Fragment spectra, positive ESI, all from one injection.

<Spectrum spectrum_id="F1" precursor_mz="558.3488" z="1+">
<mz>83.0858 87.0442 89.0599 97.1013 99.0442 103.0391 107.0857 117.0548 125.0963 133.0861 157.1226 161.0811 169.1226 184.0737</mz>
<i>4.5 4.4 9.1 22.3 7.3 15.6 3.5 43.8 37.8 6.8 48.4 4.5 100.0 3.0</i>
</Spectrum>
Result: C25H52NO12+; most likely C25H48O12 as [M+NH4]+. No structure assigned. Class: Carboxylic acids and derivatives. (p = 0.99). RT 483 s.
Peaks:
- 169.1226 C10H17O2+
- 161.0811 C7H13O4+
- 157.1226 C9H17O2+
- 133.0861 C6H13O3+
- 125.0963 C8H13O+
- 117.0548 C5H9O3+
- 103.0391 C4H7O3+
- 99.0442 C5H7O2+
- 97.1013 C7H13+
- 89.0599 C4H9O2+
- 87.0442 C4H7O2+
- 83.0858 C6H11+

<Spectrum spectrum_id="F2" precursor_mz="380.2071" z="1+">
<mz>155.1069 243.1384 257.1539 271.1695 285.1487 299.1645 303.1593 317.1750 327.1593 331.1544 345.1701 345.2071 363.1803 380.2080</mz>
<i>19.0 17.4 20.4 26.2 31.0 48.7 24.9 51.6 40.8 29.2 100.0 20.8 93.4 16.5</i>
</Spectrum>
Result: C20H30NO6+; most likely C20H26O6 as [M+NH4]+. No structure assigned. (p = 0.97). RT 469 s.
Peaks:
- 380.2080 C20H30NO6+ precursor
- 363.1803 C20H27O6+ loss of NH3
- 345.1701 C20H25O5+ loss of H2O + NH3
- 331.1544 C19H23O5+ loss of CH7NO
- 327.1593 C20H23O4+ loss of 2 H2O + NH3
- 317.1750 C19H25O4+ loss of CH5NO2
- 303.1593 C18H23O4+ loss of C2H7NO2
- 299.1645 C19H23O3+ loss of CH7NO3
- 285.1487 C18H21O3+ loss of C2H9NO3
- 271.1695 C18H23O2+
- 257.1539 C17H21O2+
- 243.1384 C16H19O2+
- 155.1069 C9H15O2+

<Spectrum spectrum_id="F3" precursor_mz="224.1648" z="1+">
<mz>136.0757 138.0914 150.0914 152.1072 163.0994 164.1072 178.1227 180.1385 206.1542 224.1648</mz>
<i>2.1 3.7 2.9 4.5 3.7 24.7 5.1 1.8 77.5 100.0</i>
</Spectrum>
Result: C13H22NO2+; most likely C13H21NO2 as [M+H]+. No structure assigned. (p = 0.85). RT 484 s.
Peaks:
- 224.1648 C13H22NO2+ precursor
- 206.1542 C13H20NO+ loss of H2O
- 178.1227 C11H16NO+ loss of C2H6O
- 164.1072 C10H14NO+ loss of C3H8O
- 152.1072 C9H14NO+ loss of C4H8O
- 138.0914 C8H12NO+ loss of C5H10O

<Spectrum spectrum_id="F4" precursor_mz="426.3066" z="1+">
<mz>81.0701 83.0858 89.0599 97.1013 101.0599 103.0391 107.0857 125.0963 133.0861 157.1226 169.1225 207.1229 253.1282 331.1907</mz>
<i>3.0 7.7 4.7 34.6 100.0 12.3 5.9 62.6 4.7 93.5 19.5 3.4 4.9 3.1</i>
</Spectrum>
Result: C20H44NO8+; most likely C20H40O8 as [M+NH4]+. No structure assigned. (p = 0.94). RT 473 s.
Peaks:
- 253.1282 C10H21O7+
- 169.1225 C10H17O2+
- 157.1226 C9H17O2+
- 133.0861 C6H13O3+
- 125.0963 C8H13O+
- 107.0857 C8H11+
- 103.0391 C4H7O3+
- 101.0599 C5H9O2+
- 97.1013 C7H13+
- 89.0599 C4H9O2+
- 83.0858 C6H11+

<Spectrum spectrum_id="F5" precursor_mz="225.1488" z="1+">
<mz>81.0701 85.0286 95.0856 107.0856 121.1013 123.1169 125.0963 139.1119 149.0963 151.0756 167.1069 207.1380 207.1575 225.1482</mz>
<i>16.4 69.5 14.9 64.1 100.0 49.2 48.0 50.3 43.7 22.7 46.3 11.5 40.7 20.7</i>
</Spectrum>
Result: Composition C13H21O3+; not identified further. (p = 1.00). RT 473 s.
Peaks:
- 225.1482 C13H21O3+ precursor
- 207.1380 C13H19O2+ loss of H2O
- 167.1069 C10H15O2+ loss of C3H6O
- 151.0756 C9H11O2+ loss of C4H10O
- 149.0963 C10H13O+ loss of C3H8O2
- 139.1119 C9H15O+ loss of C4H6O2
- 125.0963 C8H13O+
- 123.1169 C9H15+
- 121.1013 C9H13+
- 107.0856 C8H11+
- 95.0856 C7H11+
- 85.0286 C4H5O2+
- 81.0701 C6H9+

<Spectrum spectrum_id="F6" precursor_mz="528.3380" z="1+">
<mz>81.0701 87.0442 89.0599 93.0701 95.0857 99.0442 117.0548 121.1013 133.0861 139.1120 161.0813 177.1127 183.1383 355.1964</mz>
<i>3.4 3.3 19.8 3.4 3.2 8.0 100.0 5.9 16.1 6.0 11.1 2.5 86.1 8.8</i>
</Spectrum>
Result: C24H50NO11+; most likely C24H46O11 as [M+NH4]+. No structure assigned. (p = 1.00). RT 481 s.
Peaks:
- 355.1964 C15H31O9+
- 183.1383 C11H19O2+
- 161.0813 C7H13O4+
- 139.1120 C9H15O+
- 133.0861 C6H13O3+
- 121.1013 C9H13+
- 117.0548 C5H9O3+
- 99.0442 C5H7O2+
- 89.0599 C4H9O2+

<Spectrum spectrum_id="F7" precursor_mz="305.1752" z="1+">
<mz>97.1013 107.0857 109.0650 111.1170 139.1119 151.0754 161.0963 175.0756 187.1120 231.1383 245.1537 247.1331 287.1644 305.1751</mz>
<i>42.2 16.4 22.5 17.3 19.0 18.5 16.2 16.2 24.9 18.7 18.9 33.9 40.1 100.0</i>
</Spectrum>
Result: Composition C18H25O4+; not identified further. (p = 1.00). RT 476 s.
Peaks:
- 305.1751 C18H25O4+ precursor
- 287.1644 C18H23O3+ loss of H2O
- 247.1331 C15H19O3+ loss of C3H6O
- 245.1537 C16H21O2+ loss of C2H4O2
- 231.1383 C15H19O2+ loss of C3H6O2
- 187.1120 C13H15O+
- 175.0756 C11H11O2+
- 161.0963 C11H13O+
- 151.0754 C9H11O2+
- 139.1119 C9H15O+
- 111.1170 C8H15+
- 109.0650 C7H9O+
- 107.0857 C8H11+
- 97.1013 C7H13+

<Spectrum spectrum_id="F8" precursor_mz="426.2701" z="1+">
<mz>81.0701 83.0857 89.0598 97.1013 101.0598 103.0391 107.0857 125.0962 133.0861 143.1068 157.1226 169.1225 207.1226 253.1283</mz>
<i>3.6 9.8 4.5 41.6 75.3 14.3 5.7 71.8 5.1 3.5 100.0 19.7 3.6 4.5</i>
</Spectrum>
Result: C19H40NO9+; most likely C19H36O9 as [M+NH4]+. No structure assigned. (p = 0.94). RT 472 s.
Peaks:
- 253.1283 C10H21O7+
- 169.1225 C10H17O2+
- 157.1226 C9H17O2+
- 133.0861 C6H13O3+
- 125.0962 C8H13O+
- 107.0857 C8H11+
- 103.0391 C4H7O3+
- 101.0598 C5H9O2+
- 97.1013 C7H13+
- 89.0598 C4H9O2+
- 83.0857 C6H11+

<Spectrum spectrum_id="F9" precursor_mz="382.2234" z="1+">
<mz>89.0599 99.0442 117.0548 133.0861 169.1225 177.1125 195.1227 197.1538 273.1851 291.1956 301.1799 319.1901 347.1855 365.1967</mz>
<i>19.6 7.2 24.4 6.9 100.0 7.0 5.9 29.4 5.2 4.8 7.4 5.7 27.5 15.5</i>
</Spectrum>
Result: C20H32NO6+; most likely C20H28O6 as [M+NH4]+. No structure assigned. (p = 0.99). RT 475 s.
Peaks:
- 365.1967 C20H29O6+ loss of NH3
- 347.1855 C20H27O5+ loss of H2O + NH3
- 319.1901 C19H27O4+ loss of CH5NO2
- 301.1799 C19H25O3+ loss of CH7NO3
- 291.1956 C18H27O3+ loss of C2H5NO3
- 273.1851 C18H25O2+
- 197.1538 C12H21O2+
- 195.1227 C8H19O5+
- 177.1125 C8H17O4+
- 169.1225 C10H17O2+
- 133.0861 C6H13O3+
- 117.0548 C5H9O3+
- 99.0442 C5H7O2+
- 89.0599 C4H9O2+

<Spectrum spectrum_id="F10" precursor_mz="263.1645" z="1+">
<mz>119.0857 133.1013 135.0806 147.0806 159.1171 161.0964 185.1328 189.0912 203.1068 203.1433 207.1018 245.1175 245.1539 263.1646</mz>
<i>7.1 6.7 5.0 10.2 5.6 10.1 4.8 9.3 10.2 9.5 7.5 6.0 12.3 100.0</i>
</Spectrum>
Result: Level 3: related to the [M+H]+ ion of parthenolide, C=C1C(=O)OC2C1CCC(C)=CCCC1(C)OC21, with +CH2 (+14.0157 Da). Formula C16H22O3, [M+H]+. The formula is firmer than the structure. RT 483 s.
Peaks:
- 263.1646 C16H23O3+ precursor
- 245.1539 C16H21O2+ loss of H2O
- 203.1433 C14H19O+ loss of C2H4O2
- 203.1068 C13H15O2+ loss of C3H8O
- 189.0912 C12H13O2+ loss of C4H10O
- 185.1328 C14H17+ loss of C2H6O3
- 161.0964 C11H13O+
- 159.1171 C12H15+
- 147.0806 C10H11O+
- 135.0806 C9H11O+
- 133.1013 C10H13+
- 119.0857 C9H11+

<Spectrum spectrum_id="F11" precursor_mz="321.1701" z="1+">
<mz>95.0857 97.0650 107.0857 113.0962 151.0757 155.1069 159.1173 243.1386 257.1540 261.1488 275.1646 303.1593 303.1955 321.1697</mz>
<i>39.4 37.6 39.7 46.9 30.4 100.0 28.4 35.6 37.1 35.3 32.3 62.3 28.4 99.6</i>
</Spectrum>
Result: Composition C18H25O5+; not identified further. (p = 0.99). RT 478 s.
Peaks:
- 321.1697 C18H25O5+ precursor
- 303.1593 C18H23O4+ loss of H2O
- 275.1646 C17H23O3+ loss of CH2O2
- 261.1488 C16H21O3+ loss of C2H4O2
- 257.1540 C17H21O2+ loss of CH2O2 + H2O
- 243.1386 C16H19O2+ loss of C2H6O3
- 159.1173 C12H15+
- 155.1069 C9H15O2+
- 151.0757 C9H11O2+
- 113.0962 C7H13O+
- 107.0857 C8H11+
- 97.0650 C6H9O+
- 95.0857 C7H11+

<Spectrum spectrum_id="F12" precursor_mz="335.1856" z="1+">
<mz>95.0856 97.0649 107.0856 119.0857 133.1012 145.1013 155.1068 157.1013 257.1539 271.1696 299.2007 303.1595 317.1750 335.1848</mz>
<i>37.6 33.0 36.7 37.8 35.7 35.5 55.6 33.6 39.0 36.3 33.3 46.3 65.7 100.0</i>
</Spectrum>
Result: Composition C19H27O5+; not identified further. (p = 1.00). RT 482 s.
Peaks:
- 335.1848 C19H27O5+ precursor
- 317.1750 C19H25O4+ loss of H2O
- 303.1595 C18H23O4+ loss of CH4O
- 271.1696 C18H23O2+ loss of CH2O2 + H2O
- 257.1539 C17H21O2+ loss of C2H6O3
- 157.1013 C12H13+
- 155.1068 C9H15O2+
- 145.1013 C11H13+
- 133.1012 C10H13+
- 119.0857 C9H11+
- 107.0856 C8H11+
- 97.0649 C6H9O+
- 95.0856 C7H11+

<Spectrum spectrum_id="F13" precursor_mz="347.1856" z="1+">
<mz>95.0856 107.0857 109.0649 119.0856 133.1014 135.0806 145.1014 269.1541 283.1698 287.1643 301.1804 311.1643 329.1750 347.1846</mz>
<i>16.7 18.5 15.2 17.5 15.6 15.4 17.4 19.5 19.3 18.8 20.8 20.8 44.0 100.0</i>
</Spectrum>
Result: Composition C20H27O5+; not identified further. (p = 1.00). RT 483 s.
Peaks:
- 347.1846 C20H27O5+ precursor
- 329.1750 C20H25O4+ loss of H2O
- 311.1643 C20H23O3+ loss of 2 H2O
- 301.1804 C19H25O3+ loss of CH2O2
- 287.1643 C18H23O3+ loss of C2H4O2
- 283.1698 C19H23O2+ loss of CH2O2 + H2O
- 269.1541 C18H21O2+ loss of C2H6O3
- 145.1014 C11H13+
- 135.0806 C9H11O+
- 133.1014 C10H13+
- 119.0856 C9H11+
- 109.0649 C7H9O+
- 107.0857 C8H11+
- 95.0856 C7H11+

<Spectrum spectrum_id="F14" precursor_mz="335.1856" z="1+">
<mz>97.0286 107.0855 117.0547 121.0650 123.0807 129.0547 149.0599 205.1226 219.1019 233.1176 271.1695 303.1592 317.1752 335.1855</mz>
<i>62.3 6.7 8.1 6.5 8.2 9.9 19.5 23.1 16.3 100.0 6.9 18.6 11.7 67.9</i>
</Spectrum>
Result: Composition C19H27O5+; not identified further. (p = 1.00). RT 472 s.
Peaks:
- 335.1855 C19H27O5+ precursor
- 317.1752 C19H25O4+ loss of H2O
- 303.1592 C18H23O4+ loss of CH4O
- 271.1695 C18H23O2+ loss of CH2O2 + H2O
- 233.1176 C14H17O3+
- 219.1019 C13H15O3+
- 205.1226 C13H17O2+
- 149.0599 C9H9O2+
- 129.0547 C6H9O3+
- 123.0807 C8H11O+
- 121.0650 C8H9O+
- 117.0547 C5H9O3+
- 107.0855 C8H11+
- 97.0286 C5H5O2+

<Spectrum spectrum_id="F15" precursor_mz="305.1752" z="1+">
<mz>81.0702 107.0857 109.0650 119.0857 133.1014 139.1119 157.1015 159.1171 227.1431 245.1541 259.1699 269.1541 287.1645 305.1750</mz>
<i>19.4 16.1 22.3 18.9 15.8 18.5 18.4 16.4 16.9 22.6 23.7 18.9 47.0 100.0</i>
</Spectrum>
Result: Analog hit: parthenolide | C=C1C(=O)OC2C1CCC(C)=CCCC1(C)OC21 | [M+H]+ | delta +56.0262 | +C3H4O. Formula C18H24O4, [M+H]+. The formula is firmer than the structure. RT 482 s.
Peaks:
- 305.1750 C18H25O4+ precursor
- 287.1645 C18H23O3+ loss of H2O
- 269.1541 C18H21O2+ loss of 2 H2O
- 259.1699 C17H23O2+ loss of CH2O2
- 245.1541 C16H21O2+ loss of C2H4O2
- 227.1431 C16H19O+ loss of C2H6O3
- 159.1171 C12H15+
- 157.1015 C12H13+
- 133.1014 C10H13+
- 119.0857 C9H11+
- 109.0650 C7H9O+
- 107.0857 C8H11+
- 81.0702 C6H9+

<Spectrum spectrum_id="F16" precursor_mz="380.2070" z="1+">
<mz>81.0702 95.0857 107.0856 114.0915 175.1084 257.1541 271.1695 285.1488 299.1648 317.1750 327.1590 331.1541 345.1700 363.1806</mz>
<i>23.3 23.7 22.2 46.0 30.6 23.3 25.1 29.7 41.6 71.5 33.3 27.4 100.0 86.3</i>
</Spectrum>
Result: Composition C20H30NO6+; not identified further. (p = 1.00). RT 485 s.
Peaks:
- 363.1806 C20H27O6+ loss of NH3
- 345.1700 C20H25O5+ loss of H2O + NH3
- 331.1541 C19H23O5+ loss of CH7NO
- 327.1590 C20H23O4+ loss of 2 H2O + NH3
- 317.1750 C19H25O4+ loss of CH5NO2
- 299.1648 C19H23O3+ loss of CH7NO3
- 285.1488 C18H21O3+ loss of C2H9NO3
- 271.1695 C18H23O2+
- 257.1541 C17H21O2+
- 107.0856 C8H11+
- 95.0857 C7H11+
- 81.0702 C6H9+

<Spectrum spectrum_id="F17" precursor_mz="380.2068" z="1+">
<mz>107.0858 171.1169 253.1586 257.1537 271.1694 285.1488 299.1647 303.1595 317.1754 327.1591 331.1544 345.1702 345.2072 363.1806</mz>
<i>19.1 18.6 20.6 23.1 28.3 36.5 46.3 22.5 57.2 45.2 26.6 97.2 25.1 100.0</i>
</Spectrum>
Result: C20H30NO6+; most likely C20H26O6 as [M+NH4]+. No structure assigned. (p = 0.97). RT 478 s.
Peaks:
- 363.1806 C20H27O6+ loss of NH3
- 345.1702 C20H25O5+ loss of H2O + NH3
- 331.1544 C19H23O5+ loss of CH7NO
- 327.1591 C20H23O4+ loss of 2 H2O + NH3
- 317.1754 C19H25O4+ loss of CH5NO2
- 303.1595 C18H23O4+ loss of C2H7NO2
- 299.1647 C19H23O3+ loss of CH7NO3
- 285.1488 C18H21O3+ loss of C2H9NO3
- 271.1694 C18H23O2+
- 257.1537 C17H21O2+
- 253.1586 C18H21O+
- 171.1169 C13H15+
- 107.0858 C8H11+

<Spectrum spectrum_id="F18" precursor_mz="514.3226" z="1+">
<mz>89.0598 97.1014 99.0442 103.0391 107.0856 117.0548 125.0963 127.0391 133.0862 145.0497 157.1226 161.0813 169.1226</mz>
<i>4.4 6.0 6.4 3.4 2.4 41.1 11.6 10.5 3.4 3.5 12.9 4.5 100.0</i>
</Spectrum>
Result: C23H48NO11+; most likely C23H44O11 as [M+NH4]+. No structure assigned. (p = 0.94). RT 483 s.
Peaks:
- 169.1226 C10H17O2+
- 161.0813 C7H13O4+
- 157.1226 C9H17O2+
- 127.0391 C6H7O3+
- 125.0963 C8H13O+
- 117.0548 C5H9O3+
- 99.0442 C5H7O2+
- 97.1014 C7H13+
- 89.0598 C4H9O2+

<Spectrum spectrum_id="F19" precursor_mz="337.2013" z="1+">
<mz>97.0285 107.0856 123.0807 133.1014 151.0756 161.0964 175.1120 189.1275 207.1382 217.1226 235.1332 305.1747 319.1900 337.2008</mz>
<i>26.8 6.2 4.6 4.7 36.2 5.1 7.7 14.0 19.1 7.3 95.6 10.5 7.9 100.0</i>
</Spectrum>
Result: C19H29O5+; most likely C19H28O5 as [M+H]+. No structure assigned. (p = 0.82). RT 470 s.
Peaks:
- 337.2008 C19H29O5+ precursor
- 319.1900 C19H27O4+ loss of H2O
- 305.1747 C18H25O4+ loss of CH4O
- 235.1332 C14H19O3+
- 217.1226 C14H17O2+
- 207.1382 C13H19O2+
- 189.1275 C13H17O+
- 175.1120 C12H15O+
- 161.0964 C11H13O+
- 151.0756 C9H11O2+
- 133.1014 C10H13+
- 123.0807 C8H11O+
- 107.0856 C8H11+
- 97.0285 C5H5O2+

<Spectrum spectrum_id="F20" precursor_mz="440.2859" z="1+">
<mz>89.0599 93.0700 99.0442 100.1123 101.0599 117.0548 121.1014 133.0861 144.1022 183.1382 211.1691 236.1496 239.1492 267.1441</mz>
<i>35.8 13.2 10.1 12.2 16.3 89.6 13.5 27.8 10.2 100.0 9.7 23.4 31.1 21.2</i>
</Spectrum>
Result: Composition C20H42NO9+; not identified further. (p = 0.91). RT 477 s.
Peaks:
- 267.1441 C11H23O7+
- 239.1492 C10H23O6+
- 236.1496 C10H22NO5+
- 211.1691 C13H23O2+
- 183.1382 C11H19O2+
- 133.0861 C6H13O3+
- 121.1014 C9H13+
- 117.0548 C5H9O3+
- 101.0599 C5H9O2+
- 99.0442 C5H7O2+
- 93.0700 C7H9+
- 89.0599 C4H9O2+

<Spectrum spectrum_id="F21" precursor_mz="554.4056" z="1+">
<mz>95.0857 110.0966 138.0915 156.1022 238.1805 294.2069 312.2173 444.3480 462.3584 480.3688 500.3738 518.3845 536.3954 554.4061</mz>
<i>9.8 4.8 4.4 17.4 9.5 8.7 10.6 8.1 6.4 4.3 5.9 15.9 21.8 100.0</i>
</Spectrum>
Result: C31H56NO7+; most likely C31H55NO7 as [M+H]+. No structure assigned. (p = 0.89). RT 468 s.
Peaks:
- 554.4061 C31H56NO7+ precursor
- 536.3954 C31H54NO6+ loss of H2O
- 518.3845 C31H52NO5+ loss of 2 H2O
- 500.3738 C31H50NO4+ loss of 3 H2O
- 480.3688 C28H50NO5+ loss of C3H6O2
- 462.3584 C28H48NO4+ loss of C3H8O3
- 444.3480 C28H46NO3+
- 312.2173 C17H30NO4+
- 294.2069 C17H28NO3+
- 238.1805 C14H24NO2+
- 156.1022 C8H14NO2+
- 138.0915 C8H12NO+
- 110.0966 C7H12N+
- 95.0857 C7H11+

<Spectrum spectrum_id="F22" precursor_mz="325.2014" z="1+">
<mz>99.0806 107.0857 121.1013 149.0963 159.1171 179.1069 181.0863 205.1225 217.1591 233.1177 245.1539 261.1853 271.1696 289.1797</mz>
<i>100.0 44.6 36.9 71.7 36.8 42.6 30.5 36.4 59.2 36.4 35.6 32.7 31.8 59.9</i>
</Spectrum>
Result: Composition C18H29O5+; not identified further. (p = 1.00). RT 480 s.
Peaks:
- 289.1797 C18H25O3+ loss of 2 H2O
- 271.1696 C18H23O2+ loss of 3 H2O
- 261.1853 C17H25O2+ loss of CH2O2 + H2O
- 245.1539 C16H21O2+ loss of C2H8O3
- 217.1591 C15H21O+
- 205.1225 C13H17O2+
- 181.0863 C10H13O3+
- 179.1069 C11H15O2+
- 159.1171 C12H15+
- 149.0963 C10H13O+
- 121.1013 C9H13+
- 107.0857 C8H11+
- 99.0806 C6H11O+

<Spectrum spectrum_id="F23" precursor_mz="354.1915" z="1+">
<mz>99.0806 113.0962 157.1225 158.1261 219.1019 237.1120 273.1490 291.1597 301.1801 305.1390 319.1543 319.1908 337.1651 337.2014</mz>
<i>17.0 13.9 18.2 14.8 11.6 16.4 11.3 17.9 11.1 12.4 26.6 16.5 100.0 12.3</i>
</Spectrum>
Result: C18H28NO6+; most likely C18H24O6 as [M+NH4]+. No structure assigned. (p = 0.96). RT 481 s.
Peaks:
- 337.1651 C18H25O6+ loss of NH3
- 319.1543 C18H23O5+ loss of H2O + NH3
- 305.1390 C17H21O5+ loss of CH7NO
- 291.1597 C17H23O4+ loss of CH5NO2
- 273.1490 C17H21O3+ loss of CH7NO3
- 237.1120 C13H17O4+
- 219.1019 C13H15O3+
- 157.1225 C9H17O2+
- 113.0962 C7H13O+
- 99.0806 C6H11O+

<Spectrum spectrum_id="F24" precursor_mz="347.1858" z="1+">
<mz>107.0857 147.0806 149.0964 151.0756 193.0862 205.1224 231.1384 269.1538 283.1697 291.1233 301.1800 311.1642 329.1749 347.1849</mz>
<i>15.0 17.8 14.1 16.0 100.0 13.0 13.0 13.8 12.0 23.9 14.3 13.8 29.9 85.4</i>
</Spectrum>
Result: Composition C20H27O5+; not identified further. (p = 1.00). RT 477 s.
Peaks:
- 347.1849 C20H27O5+ precursor
- 329.1749 C20H25O4+ loss of H2O
- 311.1642 C20H23O3+ loss of 2 H2O
- 301.1800 C19H25O3+ loss of CH2O2
- 291.1233 C16H19O5+ loss of C4H8
- 283.1697 C19H23O2+ loss of CH2O2 + H2O
- 269.1538 C18H21O2+ loss of C2H6O3
- 231.1384 C15H19O2+
- 205.1224 C13H17O2+
- 193.0862 C11H13O3+
- 151.0756 C9H11O2+
- 149.0964 C10H13O+
- 147.0806 C10H11O+
- 107.0857 C8H11+

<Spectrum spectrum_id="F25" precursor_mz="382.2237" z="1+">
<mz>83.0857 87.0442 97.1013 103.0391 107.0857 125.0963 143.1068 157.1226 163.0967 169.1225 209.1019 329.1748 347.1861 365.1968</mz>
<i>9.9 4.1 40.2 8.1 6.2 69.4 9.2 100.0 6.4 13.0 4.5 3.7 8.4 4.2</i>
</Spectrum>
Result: C20H32NO6+; most likely C20H28O6 as [M+NH4]+. No structure assigned. (p = 0.96). RT 469 s.
Peaks:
- 365.1968 C20H29O6+ loss of NH3
- 347.1861 C20H27O5+ loss of H2O + NH3
- 209.1019 C8H17O6+
- 169.1225 C10H17O2+
- 163.0967 C7H15O4+
- 157.1226 C9H17O2+
- 143.1068 C8H15O2+
- 125.0963 C8H13O+
- 107.0857 C8H11+
- 103.0391 C4H7O3+
- 97.1013 C7H13+
- 87.0442 C4H7O2+
- 83.0857 C6H11+

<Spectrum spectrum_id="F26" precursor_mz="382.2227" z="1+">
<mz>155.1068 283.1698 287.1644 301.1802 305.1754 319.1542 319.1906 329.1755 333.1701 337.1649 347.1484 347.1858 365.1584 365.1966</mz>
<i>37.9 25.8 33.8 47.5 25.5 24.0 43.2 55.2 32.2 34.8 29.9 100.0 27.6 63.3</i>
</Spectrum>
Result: C20H32NO6+; most likely C20H28O6 as [M+NH4]+. No structure assigned. (p = 0.98). RT 481 s.
Peaks:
- 365.1966 C20H29O6+ loss of NH3
- 347.1858 C20H27O5+ loss of H2O + NH3
- 337.1649 C18H25O6+ loss of C2H7N
- 333.1701 C19H25O5+ loss of CH7NO
- 329.1755 C20H25O4+ loss of 2 H2O + NH3
- 319.1906 C19H27O4+ loss of CH5NO2
- 319.1542 C18H23O5+ loss of C2H9NO
- 305.1754 C18H25O4+ loss of C2H7NO2
- 301.1802 C19H25O3+ loss of CH7NO3
- 287.1644 C18H23O3+ loss of C2H9NO3
- 283.1698 C19H23O2+ loss of CH9NO4
- 155.1068 C9H15O2+

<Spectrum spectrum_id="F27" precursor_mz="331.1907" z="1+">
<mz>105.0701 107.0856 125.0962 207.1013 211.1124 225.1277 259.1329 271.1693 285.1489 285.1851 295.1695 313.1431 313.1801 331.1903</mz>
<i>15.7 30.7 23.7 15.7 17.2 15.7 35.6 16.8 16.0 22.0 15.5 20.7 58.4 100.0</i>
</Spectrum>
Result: Composition C20H27O4+; not identified further. (p = 1.00). RT 481 s.
Peaks:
- 331.1903 C20H27O4+ precursor
- 313.1801 C20H25O3+ loss of H2O
- 295.1695 C20H23O2+ loss of 2 H2O
- 285.1851 C19H25O2+ loss of CH2O2
- 285.1489 C18H21O3+ loss of C2H6O
- 271.1693 C18H23O2+ loss of C2H4O2
- 259.1329 C16H19O3+ loss of C4H8O
- 225.1277 C16H17O+
- 211.1124 C15H15O+
- 207.1013 C12H15O3+
- 125.0962 C8H13O+
- 107.0856 C8H11+
- 105.0701 C8H9+

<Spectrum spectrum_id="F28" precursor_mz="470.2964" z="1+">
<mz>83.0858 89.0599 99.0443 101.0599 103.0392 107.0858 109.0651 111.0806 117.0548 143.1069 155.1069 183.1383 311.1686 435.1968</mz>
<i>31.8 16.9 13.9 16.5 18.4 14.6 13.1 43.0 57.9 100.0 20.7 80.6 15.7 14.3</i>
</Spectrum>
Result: C21H44NO10+; most likely C21H40O10 as [M+NH4]+. No structure assigned. (p = 0.94). RT 473 s.
Peaks:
- 183.1383 C11H19O2+
- 155.1069 C9H15O2+
- 143.1069 C8H15O2+
- 117.0548 C5H9O3+
- 111.0806 C7H11O+
- 109.0651 C7H9O+
- 107.0858 C8H11+
- 103.0392 C4H7O3+
- 101.0599 C5H9O2+
- 99.0443 C5H7O2+
- 89.0599 C4H9O2+
- 83.0858 C6H11+

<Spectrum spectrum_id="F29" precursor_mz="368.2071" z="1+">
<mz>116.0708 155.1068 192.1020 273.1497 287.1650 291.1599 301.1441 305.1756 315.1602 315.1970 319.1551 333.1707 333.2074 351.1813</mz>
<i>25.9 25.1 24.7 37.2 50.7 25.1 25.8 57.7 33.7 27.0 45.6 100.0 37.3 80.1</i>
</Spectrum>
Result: Composition C19H30NO6+; not identified further. (p = 1.00). RT 476 s.
Peaks:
- 351.1813 C19H27O6+ loss of NH3
- 333.1707 C19H25O5+ loss of H2O + NH3
- 319.1551 C18H23O5+ loss of CH7NO
- 315.1602 C19H23O4+ loss of 2 H2O + NH3
- 305.1756 C18H25O4+ loss of CH5NO2
- 301.1441 C18H21O4+ loss of CH9NO2
- 291.1599 C17H23O4+ loss of C2H7NO2
- 287.1650 C18H23O3+ loss of CH7NO3
- 273.1497 C17H21O3+ loss of C2H9NO3
- 192.1020 C11H14NO2+
- 155.1068 C9H15O2+

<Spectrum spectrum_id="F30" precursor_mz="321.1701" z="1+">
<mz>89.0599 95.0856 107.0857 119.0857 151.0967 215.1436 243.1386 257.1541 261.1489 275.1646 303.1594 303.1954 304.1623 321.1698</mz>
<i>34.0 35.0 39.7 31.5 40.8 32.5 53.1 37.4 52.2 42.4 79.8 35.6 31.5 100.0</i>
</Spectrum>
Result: C18H25O5+; most likely C18H24O5 as [M+H]+. No structure assigned. (p = 0.89). RT 485 s.
Peaks:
- 321.1698 C18H25O5+ precursor
- 303.1594 C18H23O4+ loss of H2O
- 275.1646 C17H23O3+ loss of CH2O2
- 261.1489 C16H21O3+ loss of C2H4O2
- 257.1541 C17H21O2+ loss of CH2O2 + H2O
- 243.1386 C16H19O2+ loss of C2H6O3
- 215.1436 C15H19O+
- 151.0967 C6H15O4+
- 119.0857 C9H11+
- 107.0857 C8H11+
- 95.0856 C7H11+

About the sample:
Source given for the study: Ocean Environmental Samples
Instrument: Q Exactive
Study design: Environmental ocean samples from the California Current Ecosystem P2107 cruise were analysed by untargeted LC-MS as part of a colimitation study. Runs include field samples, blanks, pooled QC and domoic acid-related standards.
Method: Q Exactive
Title: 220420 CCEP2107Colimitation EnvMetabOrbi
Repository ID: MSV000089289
